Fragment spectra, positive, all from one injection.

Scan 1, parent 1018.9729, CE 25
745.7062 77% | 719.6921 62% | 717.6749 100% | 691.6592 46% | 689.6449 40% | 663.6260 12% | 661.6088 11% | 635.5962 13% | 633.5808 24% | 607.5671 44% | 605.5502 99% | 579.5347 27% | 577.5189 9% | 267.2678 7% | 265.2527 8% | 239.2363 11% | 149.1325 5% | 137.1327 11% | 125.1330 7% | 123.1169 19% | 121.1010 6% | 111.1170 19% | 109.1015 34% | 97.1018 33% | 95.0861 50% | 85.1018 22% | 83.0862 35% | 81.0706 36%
triacylglycerol; TG 62:1; C65H124O6; [M+NH4]+. Only the total of carbons and double bonds is known. Eluted at 17.8 min.
Annotated peaks: 81.0706 = C6H9+; 83.0862 = C6H11+; 85.1018 = C6H13+; 95.0861 = C7H11+; 97.1018 = C7H13+; 109.1015 = C8H13+; 111.1170 = C8H15+; 121.1010 = C9H13+; 123.1169 = C9H15+; 125.1330 = C9H17+; 137.1327 = C10H17+; 149.1325 = C11H17+; 607.5671 = C39H75O4+; 719.6921 = C47H91O4+

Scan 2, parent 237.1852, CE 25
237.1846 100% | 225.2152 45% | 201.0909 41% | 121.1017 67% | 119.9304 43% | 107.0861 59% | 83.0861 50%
Composition C15H25O2+; not identified further. Eluted at 21.4 min.
Annotated peaks: 83.0861 = C6H11+ (C9H14O2 lost); 107.0861 = C8H11+ (C7H14O2 lost); 121.1017 = C9H13+ (C6H12O2 lost); 237.1846 = precursor
Chance of each structure for C15H24O2 [M+H]+: CC1=CCCC2(C)C(OC=O)C(C)CCC12C: 0.11; alpha-Santaldiol, CC1(CCC=C(CO)CO)C2CC3C(C2)C31C: 0.08; C=C(C)C(CCC1(C)C2CC3C(C2)C31C)OO: 0.06; Dihydro-alpha-santalic acid, CC(CCCC1(C)C2CC3C(C2)C31C)C(=O)O: 0.03; something else: 0.72

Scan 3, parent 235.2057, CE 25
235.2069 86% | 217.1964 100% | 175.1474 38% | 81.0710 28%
Composition C16H27O+; not identified further. Eluted at 24.0 min.
Annotated peaks: 81.0710 = C6H9+ (C10H18O lost); 217.1964 = C16H25+ (H2O lost); 235.2069 = precursor
Chance of each structure for C16H26O [M+H]+: CC(C)C1OC2CCCCC2C2=CCCCC21: 0.35; CCCC1OC2CCCCC2C2=CCCCC21: 0.12; CC(C)C1(O)CC2(CC3CC4CC3CC2C4)C1: 0.10; 2-butyl-4-prop-2-enyl-1-oxaspiro[4.5]dec-3-ene, C=CCC1=CC(CCCC)OC12CCCCC2: 0.06; something else: 0.37

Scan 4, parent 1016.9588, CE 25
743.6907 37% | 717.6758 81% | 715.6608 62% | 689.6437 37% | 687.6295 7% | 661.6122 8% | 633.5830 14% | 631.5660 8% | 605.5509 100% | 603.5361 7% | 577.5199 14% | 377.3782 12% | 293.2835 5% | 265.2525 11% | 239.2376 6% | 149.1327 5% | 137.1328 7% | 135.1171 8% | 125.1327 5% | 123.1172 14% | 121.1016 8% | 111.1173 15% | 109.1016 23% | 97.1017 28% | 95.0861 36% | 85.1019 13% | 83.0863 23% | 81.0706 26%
Lipid: TG 62:2 (C65H122O6, [M+NH4]+). Eluted at 17.6 min.
Annotated peaks: 81.0706 = C6H9+; 83.0863 = C6H11+; 85.1019 = C6H13+; 95.0861 = C7H11+; 97.1017 = C7H13+; 109.1016 = C8H13+; 111.1173 = C8H15+; 121.1016 = C9H13+; 123.1172 = C9H15+; 125.1327 = C9H17+; 135.1171 = C10H15+; 137.1328 = C10H17+; 149.1327 = C11H17+; 239.2376 = C16H31O+; 577.5199 = C37H69O4+; 603.5361 = C39H71O4+; 633.5830 = C41H77O4+; 687.6295 = C45H83O4+; 715.6608 = C47H87O4+

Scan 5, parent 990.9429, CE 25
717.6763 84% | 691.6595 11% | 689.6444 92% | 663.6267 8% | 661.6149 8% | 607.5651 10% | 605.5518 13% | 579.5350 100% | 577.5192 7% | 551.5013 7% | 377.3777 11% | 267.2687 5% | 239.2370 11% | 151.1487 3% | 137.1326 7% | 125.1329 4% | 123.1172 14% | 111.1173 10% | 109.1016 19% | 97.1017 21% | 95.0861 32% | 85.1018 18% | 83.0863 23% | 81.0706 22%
triacylglycerol; TG 60:1; C63H120O6; [M+NH4]+. Eluted at 17.6 min.
Annotated peaks: 81.0706 = C6H9+; 83.0863 = C6H11+; 85.1018 = C6H13+; 95.0861 = C7H11+; 97.1017 = C7H13+; 109.1016 = C8H13+; 111.1173 = C8H15+; 123.1172 = C9H15+; 125.1329 = C9H17+; 137.1326 = C10H17+; 267.2687 = C18H35O+; 605.5518 = C39H73O4+; 661.6149 = C43H81O4+

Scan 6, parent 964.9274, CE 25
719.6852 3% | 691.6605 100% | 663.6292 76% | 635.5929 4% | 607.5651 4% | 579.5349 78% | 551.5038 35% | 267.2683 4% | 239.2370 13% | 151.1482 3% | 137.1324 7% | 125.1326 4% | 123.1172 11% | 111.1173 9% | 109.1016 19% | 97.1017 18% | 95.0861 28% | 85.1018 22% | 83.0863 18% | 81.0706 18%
Level 3: TG 58:0 | C61H118O6 | [M+NH4]+. Eluted at 17.7 min.
Annotated peaks: 81.0706 = C6H9+; 83.0863 = C6H11+; 85.1018 = C6H13+; 95.0861 = C7H11+; 97.1017 = C7H13+; 109.1016 = C8H13+; 111.1173 = C8H15+; 123.1172 = C9H15+; 137.1324 = C10H17+

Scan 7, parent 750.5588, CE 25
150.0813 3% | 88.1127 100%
Unknown. Eluted at 20.3 min.

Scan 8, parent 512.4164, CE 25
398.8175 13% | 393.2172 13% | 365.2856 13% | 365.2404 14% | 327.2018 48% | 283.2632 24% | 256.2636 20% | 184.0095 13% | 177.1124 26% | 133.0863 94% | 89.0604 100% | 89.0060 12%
Ion C26H58NO8+, likely [M+NH4]+ of C26H54O8; structure open. Likely class: Organooxygen compounds. Eluted at 20.3 min.
Annotated peaks: 89.0604 = C4H9O2+; 133.0863 = C6H13O3+; 177.1124 = C8H17O4+; 327.2018 = C14H31O8+ (C12H27N lost)
Chance of each structure for C26H54O8 [M+NH4]+: Dodecylheptaglycol, CCCCCCCCCCCCOCCOCCOCCOCCOCCOCCOCCO: 0.30; CCCCCCCCCCC(C)OCCOCCOCCOCCOCCOCCOCCO (in silico): 0.05; something else: 0.65

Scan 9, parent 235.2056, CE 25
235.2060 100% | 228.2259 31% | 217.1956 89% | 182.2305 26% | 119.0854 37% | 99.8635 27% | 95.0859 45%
Composition C16H27O+; not identified further. Eluted at 22.4 min.
Annotated peaks: 95.0859 = C7H11+ (C9H16O lost); 119.0854 = C9H11+ (C7H16O lost); 217.1956 = C16H25+ (H2O lost); 235.2060 = precursor
Chance of each structure for C16H26O [M+H]+: C=C1C2CC(CC2C2CCCC(O)C2)C1(C)C: 0.17; 2-butyl-4-prop-2-enyl-1-oxaspiro[4.5]dec-3-ene, C=CCC1=CC(CCCC)OC12CCCCC2: 0.11; 2-butyl-3-prop-2-enyl-1-oxaspiro[4.5]dec-3-ene, C=CCC1=CC2(CCCCC2)OC1CCCC: 0.09; CCCC1OC2CCCCC2C2=CCCCC21: 0.09; CC12CCCC3CC1C1(CCCC1)C(O)C32C: 0.07; something else: 0.47

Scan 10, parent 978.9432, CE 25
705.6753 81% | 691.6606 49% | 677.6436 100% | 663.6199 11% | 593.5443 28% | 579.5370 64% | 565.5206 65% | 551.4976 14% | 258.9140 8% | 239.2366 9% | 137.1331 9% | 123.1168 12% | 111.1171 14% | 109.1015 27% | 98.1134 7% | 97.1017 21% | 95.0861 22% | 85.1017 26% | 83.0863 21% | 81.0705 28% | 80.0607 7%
Level 3: TG 59:0 | C62H120O6 | [M+NH4]+. Eluted at 17.8 min.
Annotated peaks: 81.0705 = C6H9+; 83.0863 = C6H11+; 85.1017 = C6H13+; 95.0861 = C7H11+; 97.1017 = C7H13+; 109.1015 = C8H13+; 111.1171 = C8H15+; 123.1168 = C9H15+; 137.1331 = C10H17+; 565.5206 = C36H69O4+; 579.5370 = C37H71O4+

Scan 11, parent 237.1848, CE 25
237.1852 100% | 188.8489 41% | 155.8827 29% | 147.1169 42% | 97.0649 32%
Composition C15H25O2+; not identified further. Eluted at 22.6 min.
Annotated peaks: 97.0649 = C6H9O+ (C9H16O lost); 147.1169 = C11H15+ (C4H10O2 lost); 237.1852 = precursor

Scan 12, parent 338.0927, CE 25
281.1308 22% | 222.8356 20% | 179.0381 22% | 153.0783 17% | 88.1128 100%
Not annotated. Eluted at 22.5 min.

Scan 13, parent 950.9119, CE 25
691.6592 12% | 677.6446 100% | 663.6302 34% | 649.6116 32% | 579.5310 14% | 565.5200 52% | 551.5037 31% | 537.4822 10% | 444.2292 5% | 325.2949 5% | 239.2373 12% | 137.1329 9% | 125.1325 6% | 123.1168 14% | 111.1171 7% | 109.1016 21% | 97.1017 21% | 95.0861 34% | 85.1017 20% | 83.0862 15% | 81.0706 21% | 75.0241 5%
triacylglycerol; TG 57:0; C60H116O6; [M+NH4]+. Eluted at 17.6 min.
Annotated peaks: 81.0706 = C6H9+; 83.0862 = C6H11+; 85.1017 = C6H13+; 95.0861 = C7H11+; 97.1017 = C7H13+; 109.1016 = C8H13+; 111.1171 = C8H15+; 123.1168 = C9H15+; 125.1325 = C9H17+; 137.1329 = C10H17+; 239.2373 = C16H31O+; 565.5200 = C36H69O4+; 663.6302 = C43H83O4+

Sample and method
Species: Homo sapiens
Mass spectrometer: Thermo Q Exactive Orbitrap
Run details: blank or medium control
Extract: methanol-chloroform lipid extraction
Medium: DMEM with 10% fetal bovine serum
Material: renal cancer cells
Genotype: control shRNA (shNC)
Strain: RCC4
Method: positive ion mode
Project: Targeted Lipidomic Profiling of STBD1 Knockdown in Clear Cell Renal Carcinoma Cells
